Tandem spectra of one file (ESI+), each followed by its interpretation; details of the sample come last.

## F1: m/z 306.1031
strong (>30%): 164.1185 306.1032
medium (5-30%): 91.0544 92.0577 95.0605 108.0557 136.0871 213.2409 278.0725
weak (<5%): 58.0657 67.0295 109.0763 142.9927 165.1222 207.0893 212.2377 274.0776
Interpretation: Level 3: C11H20N3O3PS | [M+H]+ | CCN(CC)c1nc(C)cc(OP(=S)(OC)OC)n1 or isomer. Eluted at 307 s.
Peak formulas, by exact mass: 67.0295 = C3H3N2+ | 95.0605 = C5H7N2+ | 108.0557 = C5H6N3+ | 109.0763 = C6H9N2+ | 136.0871 = C7H10N3+ | 142.9927 = C2H8O3PS+ | 164.1185 = C9H14N3+ | 207.0893 = C7H16N2O3P+ (C4H5NS lost) | 278.0725 = C9H17N3O3PS+ (C2H4 lost) | 306.1032 = precursor

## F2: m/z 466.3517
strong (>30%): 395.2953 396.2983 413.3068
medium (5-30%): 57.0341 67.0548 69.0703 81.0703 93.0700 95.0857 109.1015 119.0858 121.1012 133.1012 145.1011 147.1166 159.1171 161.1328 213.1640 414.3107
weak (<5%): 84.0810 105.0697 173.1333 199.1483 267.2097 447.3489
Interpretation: C27H48NO5+; most likely C27H44O5 as [M+NH4]+. No structure assigned. Eluted at 295 s.
Peak formulas, by exact mass: 57.0341 = C3H5O+ | 67.0548 = C5H7+ | 69.0703 = C5H9+ | 81.0703 = C6H9+ | 93.0700 = C7H9+ | 95.0857 = C7H11+ | 105.0697 = C8H9+ | 109.1015 = C8H13+ | 119.0858 = C9H11+ | 121.1012 = C9H13+ | 133.1012 = C10H13+ | 145.1011 = C11H13+ | 147.1166 = C11H15+ | 159.1171 = C12H15+ | 161.1328 = C12H17+ | 173.1333 = C13H17+ | 199.1483 = C15H19+ | 213.1640 = C16H21+ | 395.2953 = C27H39O2+ (H9NO3 lost) | 413.3068 = C27H41O3+ (2 H2O + NH3 lost)
Chance of each structure for C27H44O5 [M+NH4]+: 16% CC(=CCCC(C)C1CCC2C3C(O)CC4CC(O)CCC4(C)C3CC(O)C12C)C(=O)O | 7% C=CCC1C(O)C2C(CC(O)C3(C)C(C(C)CCC(=O)O)CCC23)C2(C)CCC(O)CC12 | 77% none of these

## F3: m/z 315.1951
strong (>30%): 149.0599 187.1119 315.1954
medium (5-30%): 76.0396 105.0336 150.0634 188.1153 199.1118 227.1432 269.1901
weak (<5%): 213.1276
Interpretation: C20H26O3, [M+H]+: 1,4a-dimethyl-9-oxo-7-propan-2-yl-3,4,10,10a-tetrahydro-2H-phenanthrene-1-carboxylic acid or an isomer (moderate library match). CC(C)c1ccc2c(c1)C(=O)CC1C(C)(C(=O)O)CCCC21C. Eluted at 307 s.
Peak formulas, by exact mass: 187.1119 = C13H15O+ | 199.1118 = C14H15O+ | 213.1276 = C15H17O+ | 227.1432 = C16H19O+ (C4H8O2 lost) | 269.1901 = C19H25O+ (CH2O2 lost) | 315.1954 = precursor

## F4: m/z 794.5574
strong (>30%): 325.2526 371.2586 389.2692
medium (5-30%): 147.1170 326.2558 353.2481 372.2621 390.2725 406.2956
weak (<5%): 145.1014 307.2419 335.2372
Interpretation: Composition C48H76NO8+; not identified further. Another ion of the same compound would help confirm this. Eluted at 289 s.
Peak formulas, by exact mass: 145.1014 = C11H13+ | 147.1170 = C11H15+ | 307.2419 = C23H31+ | 325.2526 = C23H33O+ | 335.2372 = C24H31O+ | 353.2481 = C24H33O2+ | 371.2586 = C24H35O3+ | 389.2692 = C24H37O4+ | 406.2956 = C24H40NO4+

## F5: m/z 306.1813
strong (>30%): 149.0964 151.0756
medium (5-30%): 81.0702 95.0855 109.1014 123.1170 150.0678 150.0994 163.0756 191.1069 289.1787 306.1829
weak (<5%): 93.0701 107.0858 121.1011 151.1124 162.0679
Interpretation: Level 4: C16H23N3O3 | [M+H]+. Eluted at 277 s.
Peak formulas, by exact mass: 81.0702 = C6H9+ | 93.0701 = C7H9+ | 95.0855 = C7H11+ | 107.0858 = C8H11+ | 109.1014 = C8H13+ | 121.1011 = C9H13+ | 123.1170 = C9H15+ | 149.0964 = C10H13O+ | 151.0756 = C9H11O2+ | 151.1124 = C10H15O+ | 163.0756 = C10H11O2+ | 191.1069 = C12H15O2+ | 306.1829 = precursor

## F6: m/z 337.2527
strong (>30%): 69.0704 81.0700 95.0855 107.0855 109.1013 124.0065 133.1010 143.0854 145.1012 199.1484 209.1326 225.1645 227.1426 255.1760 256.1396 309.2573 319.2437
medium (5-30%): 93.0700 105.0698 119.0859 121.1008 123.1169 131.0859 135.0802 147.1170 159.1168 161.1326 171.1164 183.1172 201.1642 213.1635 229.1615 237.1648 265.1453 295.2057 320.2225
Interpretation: Composition C24H33O+; not identified further. Eluted at 286 s.
Peak formulas, by exact mass: 69.0704 = C5H9+ | 81.0700 = C6H9+ | 93.0700 = C7H9+ | 95.0855 = C7H11+ | 105.0698 = C8H9+ | 107.0855 = C8H11+ | 109.1013 = C8H13+ | 119.0859 = C9H11+ | 121.1008 = C9H13+ | 123.1169 = C9H15+ | 131.0859 = C10H11+ | 133.1010 = C10H13+ | 135.0802 = C9H11O+ | 143.0854 = C11H11+ | 145.1012 = C11H13+ | 147.1170 = C11H15+ | 159.1168 = C12H15+ | 161.1326 = C12H17+ | 171.1164 = C13H15+ | 183.1172 = C14H15+ | 199.1484 = C15H19+ | 201.1642 = C15H21+ | 209.1326 = C16H17+ | 213.1635 = C16H21+ | 225.1645 = C17H21+ | 227.1426 = C16H19O+ | 237.1648 = C18H21+ | 255.1760 = C18H23O+ (C6H10 lost) | 295.2057 = C21H27O+ (C3H6 lost) | 309.2573 = C23H33+ (CO lost) | 319.2437 = C24H31+ (H2O lost)

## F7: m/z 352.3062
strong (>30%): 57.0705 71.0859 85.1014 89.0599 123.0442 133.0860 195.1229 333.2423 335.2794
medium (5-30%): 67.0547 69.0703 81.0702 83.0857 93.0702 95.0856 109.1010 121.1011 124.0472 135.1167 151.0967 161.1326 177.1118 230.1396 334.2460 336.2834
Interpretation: C18H42NO5+; most likely C18H38O5 as [M+NH4]+. No structure assigned. Likely class: Organooxygen compounds. Eluted at 308 s.
Peak formulas, by exact mass: 57.0705 = C4H9+ | 67.0547 = C5H7+ | 69.0703 = C5H9+ | 71.0859 = C5H11+ | 81.0702 = C6H9+ | 83.0857 = C6H11+ | 85.1014 = C6H13+ | 93.0702 = C7H9+ | 95.0856 = C7H11+ | 109.1010 = C8H13+ | 121.1011 = C9H13+ | 135.1167 = C10H15+ | 151.0967 = C6H15O4+ | 161.1326 = C12H17+ | 195.1229 = C8H19O5+ | 335.2794 = C18H39O5+ (NH3 lost)
Chance of each structure for C18H38O5 [M+NH4]+: 49% 2-[2-[2-(2-decoxyethoxy)ethoxy]ethoxy]ethanol, CCCCCCCCCCOCCOCCOCCOCCO | 6% 2-[2-[2-[2-(8-methylnonoxy)ethoxy]ethoxy]ethoxy]ethanol, CC(C)CCCCCCCOCCOCCOCCOCCO | 5% 2-[2-[2-[2-(3-methylnonoxy)ethoxy]ethoxy]ethoxy]ethanol, CCCCCCC(C)CCOCCOCCOCCOCCO | 3% 2-[2-[2-[2-(7-methylnonoxy)ethoxy]ethoxy]ethoxy]ethanol, CCC(C)CCCCCCOCCOCCOCCOCCO | 37% none of these

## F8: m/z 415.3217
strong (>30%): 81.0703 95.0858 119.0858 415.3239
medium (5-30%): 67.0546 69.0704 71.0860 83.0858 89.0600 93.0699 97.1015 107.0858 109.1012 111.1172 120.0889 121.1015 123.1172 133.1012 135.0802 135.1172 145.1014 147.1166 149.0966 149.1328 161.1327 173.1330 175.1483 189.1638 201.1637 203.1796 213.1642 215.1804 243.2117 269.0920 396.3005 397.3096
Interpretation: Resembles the [M+H-H2O]+ spectrum of 24-oxocholesterol (LMST01010133) (CC(C)C(=O)CCC(C)C1CCC2C3CC=C4CC(O)CCC4(C)C3CCC12C, m/z 383.3308); the precursor differs by +O2. That gives C27H43O3+. The link is tentative. Eluted at 295 s.
Peak formulas, by exact mass: 67.0546 = C5H7+ | 69.0704 = C5H9+ | 81.0703 = C6H9+ | 83.0858 = C6H11+ | 93.0699 = C7H9+ | 95.0858 = C7H11+ | 107.0858 = C8H11+ | 109.1012 = C8H13+ | 119.0858 = C9H11+ | 121.1015 = C9H13+ | 123.1172 = C9H15+ | 133.1012 = C10H13+ | 135.1172 = C10H15+ | 145.1014 = C11H13+ | 147.1166 = C11H15+ | 149.1328 = C11H17+ | 161.1327 = C12H17+ | 173.1330 = C13H17+ | 175.1483 = C13H19+ | 189.1638 = C14H21+ | 201.1637 = C15H21+ | 203.1796 = C15H23+ | 213.1642 = C16H21+ | 215.1804 = C16H23+ | 243.2117 = C18H27+ | 397.3096 = C27H41O2+ (H2O lost) | 415.3239 = precursor

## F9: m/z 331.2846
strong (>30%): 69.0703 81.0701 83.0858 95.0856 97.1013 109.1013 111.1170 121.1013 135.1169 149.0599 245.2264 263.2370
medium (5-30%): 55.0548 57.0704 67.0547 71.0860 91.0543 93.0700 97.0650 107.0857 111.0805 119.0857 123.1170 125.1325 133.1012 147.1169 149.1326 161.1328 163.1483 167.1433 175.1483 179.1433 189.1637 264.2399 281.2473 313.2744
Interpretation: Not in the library, but it fragments like Methyl 12-hydroxyoctadecanoate (CCCCCCC(O)CCCCCCCCCCC(=O)OC) offset by +15.9949 = +O. Ion C19H39O4+, neutral C19H38O4. The link is tentative. Eluted at 303 s.
Peak formulas, by exact mass: 55.0548 = C4H7+ | 57.0704 = C4H9+ | 67.0547 = C5H7+ | 69.0703 = C5H9+ | 71.0860 = C5H11+ | 81.0701 = C6H9+ | 83.0858 = C6H11+ | 93.0700 = C7H9+ | 95.0856 = C7H11+ | 97.0650 = C6H9O+ | 97.1013 = C7H13+ | 107.0857 = C8H11+ | 109.1013 = C8H13+ | 111.0805 = C7H11O+ | 111.1170 = C8H15+ | 121.1013 = C9H13+ | 123.1170 = C9H15+ | 125.1325 = C9H17+ | 135.1169 = C10H15+ | 149.1326 = C11H17+ | 163.1483 = C12H19+ | 167.1433 = C11H19O+ | 179.1433 = C12H19O+ | 263.2370 = C18H31O+ (CH8O3 lost) | 281.2473 = C18H33O2+ (CH6O2 lost)

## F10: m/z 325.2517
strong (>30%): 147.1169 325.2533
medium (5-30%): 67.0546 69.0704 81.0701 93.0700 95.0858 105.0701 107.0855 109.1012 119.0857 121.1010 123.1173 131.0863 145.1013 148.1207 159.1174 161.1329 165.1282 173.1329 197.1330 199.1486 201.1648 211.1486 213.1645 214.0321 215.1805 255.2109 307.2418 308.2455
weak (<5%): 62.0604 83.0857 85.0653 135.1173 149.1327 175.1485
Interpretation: Composition C23H33O+; not identified further. Co-elutes with F4, which gives this ion as a fragment: possibly formed in the source. Eluted at 289 s.
Peak formulas, by exact mass: 67.0546 = C5H7+ | 69.0704 = C5H9+ | 81.0701 = C6H9+ | 83.0857 = C6H11+ | 85.0653 = C5H9O+ | 93.0700 = C7H9+ | 95.0858 = C7H11+ | 105.0701 = C8H9+ | 107.0855 = C8H11+ | 109.1012 = C8H13+ | 119.0857 = C9H11+ | 121.1010 = C9H13+ | 123.1173 = C9H15+ | 131.0863 = C10H11+ | 135.1173 = C10H15+ | 145.1013 = C11H13+ | 147.1169 = C11H15+ | 149.1327 = C11H17+ | 159.1174 = C12H15+ | 161.1329 = C12H17+ | 165.1282 = C11H17O+ | 173.1329 = C13H17+ | 175.1485 = C13H19+ | 197.1330 = C15H17+ | 199.1486 = C15H19+ | 201.1648 = C15H21+ | 211.1486 = C16H19+ | 213.1645 = C16H21+ | 215.1805 = C16H23+ | 255.2109 = C19H27+ (C4H6O lost) | 307.2418 = C23H31+ (H2O lost) | 325.2533 = precursor

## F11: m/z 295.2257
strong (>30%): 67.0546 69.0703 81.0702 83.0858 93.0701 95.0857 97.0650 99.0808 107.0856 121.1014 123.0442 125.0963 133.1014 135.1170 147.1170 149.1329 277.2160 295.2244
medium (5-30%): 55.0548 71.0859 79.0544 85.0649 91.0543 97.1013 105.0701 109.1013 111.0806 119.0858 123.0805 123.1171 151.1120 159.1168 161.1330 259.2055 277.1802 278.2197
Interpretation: C18H30O3, [M+H]+: FA 18:3;O or an isomer (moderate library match). Eluted at 268 s.
Peak formulas, by exact mass: 55.0548 = C4H7+ | 67.0546 = C5H7+ | 69.0703 = C5H9+ | 71.0859 = C5H11+ | 79.0544 = C6H7+ | 81.0702 = C6H9+ | 83.0858 = C6H11+ | 91.0543 = C7H7+ | 93.0701 = C7H9+ | 95.0857 = C7H11+ | 97.0650 = C6H9O+ | 97.1013 = C7H13+ | 99.0808 = C6H11O+ | 105.0701 = C8H9+ | 107.0856 = C8H11+ | 109.1013 = C8H13+ | 119.0858 = C9H11+ | 121.1014 = C9H13+ | 123.0805 = C8H11O+ | 123.1171 = C9H15+ | 125.0963 = C8H13O+ | 133.1014 = C10H13+ | 135.1170 = C10H15+ | 147.1170 = C11H15+ | 149.1329 = C11H17+ | 151.1120 = C10H15O+ | 159.1168 = C12H15+ | 161.1330 = C12H17+ | 277.2160 = C18H29O2+ (H2O lost) | 295.2244 = precursor

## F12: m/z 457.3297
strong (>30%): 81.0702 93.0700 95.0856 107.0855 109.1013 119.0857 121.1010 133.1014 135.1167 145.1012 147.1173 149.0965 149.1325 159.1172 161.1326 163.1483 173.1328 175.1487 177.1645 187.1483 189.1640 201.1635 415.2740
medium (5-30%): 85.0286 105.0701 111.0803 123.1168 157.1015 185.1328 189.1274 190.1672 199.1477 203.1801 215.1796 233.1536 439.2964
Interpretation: Composition C29H45O4+; not identified further. Eluted at 286 s.
Peak formulas, by exact mass: 81.0702 = C6H9+ | 85.0286 = C4H5O2+ | 93.0700 = C7H9+ | 95.0856 = C7H11+ | 105.0701 = C8H9+ | 107.0855 = C8H11+ | 109.1013 = C8H13+ | 111.0803 = C7H11O+ | 119.0857 = C9H11+ | 121.1010 = C9H13+ | 123.1168 = C9H15+ | 133.1014 = C10H13+ | 135.1167 = C10H15+ | 145.1012 = C11H13+ | 147.1173 = C11H15+ | 149.0965 = C10H13O+ | 149.1325 = C11H17+ | 157.1015 = C12H13+ | 159.1172 = C12H15+ | 161.1326 = C12H17+ | 163.1483 = C12H19+ | 173.1328 = C13H17+ | 175.1487 = C13H19+ | 177.1645 = C13H21+ | 185.1328 = C14H17+ | 187.1483 = C14H19+ | 189.1274 = C13H17O+ | 189.1640 = C14H21+ | 199.1477 = C15H19+ | 201.1635 = C15H21+ | 203.1801 = C15H23+ | 215.1796 = C16H23+ | 233.1536 = C15H21O2+

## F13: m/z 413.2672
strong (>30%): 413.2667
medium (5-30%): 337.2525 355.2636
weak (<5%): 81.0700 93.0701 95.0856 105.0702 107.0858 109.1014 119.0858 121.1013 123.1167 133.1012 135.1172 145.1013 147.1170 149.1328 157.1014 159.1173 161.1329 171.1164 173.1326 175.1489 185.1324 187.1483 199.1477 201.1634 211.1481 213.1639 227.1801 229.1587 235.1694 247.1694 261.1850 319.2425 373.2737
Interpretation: Composition C24H38NaO4+; not identified further. Likely class: Steroids and steroid derivatives. Eluted at 300 s.
Peak formulas, by exact mass: 81.0700 = C6H9+ | 93.0701 = C7H9+ | 95.0856 = C7H11+ | 105.0702 = C8H9+ | 107.0858 = C8H11+ | 109.1014 = C8H13+ | 119.0858 = C9H11+ | 121.1013 = C9H13+ | 123.1167 = C9H15+ | 133.1012 = C10H13+ | 135.1172 = C10H15+ | 145.1013 = C11H13+ | 147.1170 = C11H15+ | 149.1328 = C11H17+ | 157.1014 = C12H13+ | 159.1173 = C12H15+ | 161.1329 = C12H17+ | 171.1164 = C13H15+ | 173.1326 = C13H17+ | 175.1489 = C13H19+ | 185.1324 = C14H17+ | 187.1483 = C14H19+ | 199.1477 = C15H19+ | 201.1634 = C15H21+ | 211.1481 = C16H19+ | 213.1639 = C16H21+ | 227.1801 = C17H23+ | 229.1587 = C16H21O+ | 235.1694 = C15H23O2+ | 247.1694 = C16H23O2+ | 261.1850 = C17H25O2+ | 319.2425 = C24H31+ (H7NaO4 lost) | 355.2636 = C24H35O2+ (H3NaO2 lost) | 413.2667 = precursor

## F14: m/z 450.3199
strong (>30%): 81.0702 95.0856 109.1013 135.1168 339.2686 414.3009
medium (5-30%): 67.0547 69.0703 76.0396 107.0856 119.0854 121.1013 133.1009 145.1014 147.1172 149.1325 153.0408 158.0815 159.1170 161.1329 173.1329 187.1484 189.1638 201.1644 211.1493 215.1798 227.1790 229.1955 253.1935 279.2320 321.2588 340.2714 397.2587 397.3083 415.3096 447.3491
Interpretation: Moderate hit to Glycoursodeoxycholic acid, CC(CCC(=O)NCC(=O)O)C1CCC2C3C(O)CC4CC(O)CCC4(C)C3CCC12C; C26H43NO5 as [M+H]+. The formula is firmer than the structure. The spectrum does not separate it from glycodeoxycholic acid (CC(CCC(=O)NCC(=O)O)C1CCC2C3CCC4CC(O)CCC4(C)C3CC(O)C12C). Eluted at 269 s.
Peak formulas, by exact mass: 67.0547 = C5H7+ | 69.0703 = C5H9+ | 76.0396 = C2H6NO2+ | 81.0702 = C6H9+ | 95.0856 = C7H11+ | 107.0856 = C8H11+ | 109.1013 = C8H13+ | 119.0854 = C9H11+ | 121.1013 = C9H13+ | 133.1009 = C10H13+ | 135.1168 = C10H15+ | 145.1014 = C11H13+ | 147.1172 = C11H15+ | 149.1325 = C11H17+ | 158.0815 = C7H12NO3+ | 159.1170 = C12H15+ | 161.1329 = C12H17+ | 173.1329 = C13H17+ | 187.1484 = C14H19+ | 189.1638 = C14H21+ | 201.1644 = C15H21+ | 211.1493 = C16H19+ | 215.1798 = C16H23+ | 321.2588 = C24H33+ | 339.2686 = C24H35O+ | 414.3009 = C26H40NO3+ (2 H2O lost)

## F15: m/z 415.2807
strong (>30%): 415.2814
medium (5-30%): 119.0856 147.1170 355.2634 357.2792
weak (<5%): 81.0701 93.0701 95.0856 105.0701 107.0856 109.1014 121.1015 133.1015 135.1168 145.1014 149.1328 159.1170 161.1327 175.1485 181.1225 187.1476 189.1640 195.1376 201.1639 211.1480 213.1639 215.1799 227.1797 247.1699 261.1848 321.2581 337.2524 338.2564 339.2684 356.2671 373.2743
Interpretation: Composition C24H40NaO4+; not identified further. Likely class: Steroids and steroid derivatives. Eluted at 298 s.
Peak formulas, by exact mass: 81.0701 = C6H9+ | 93.0701 = C7H9+ | 95.0856 = C7H11+ | 105.0701 = C8H9+ | 107.0856 = C8H11+ | 109.1014 = C8H13+ | 119.0856 = C9H11+ | 121.1015 = C9H13+ | 133.1015 = C10H13+ | 135.1168 = C10H15+ | 145.1014 = C11H13+ | 147.1170 = C11H15+ | 149.1328 = C11H17+ | 159.1170 = C12H15+ | 161.1327 = C12H17+ | 175.1485 = C13H19+ | 181.1225 = C11H17O2+ | 187.1476 = C14H19+ | 189.1640 = C14H21+ | 195.1376 = C12H19O2+ | 201.1639 = C15H21+ | 211.1480 = C16H19+ | 213.1639 = C16H21+ | 215.1799 = C16H23+ | 227.1797 = C17H23+ | 247.1699 = C16H23O2+ | 261.1848 = C17H25O2+ | 321.2581 = C24H33+ (H7NaO4 lost) | 357.2792 = C24H37O2+ (H3NaO2 lost) | 373.2743 = C24H37O3+ (H3NaO lost) | 415.2814 = precursor

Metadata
Source: Mus musculus
Instrument: Q Exactive
Study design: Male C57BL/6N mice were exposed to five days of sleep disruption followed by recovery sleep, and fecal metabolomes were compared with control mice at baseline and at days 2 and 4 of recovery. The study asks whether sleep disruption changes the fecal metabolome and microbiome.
Method: C18 UHPLC, Q Exactive, positive mode
Strain: C57BL/6N
Material: feces
Data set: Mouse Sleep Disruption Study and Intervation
Tags: Sleep Disruption
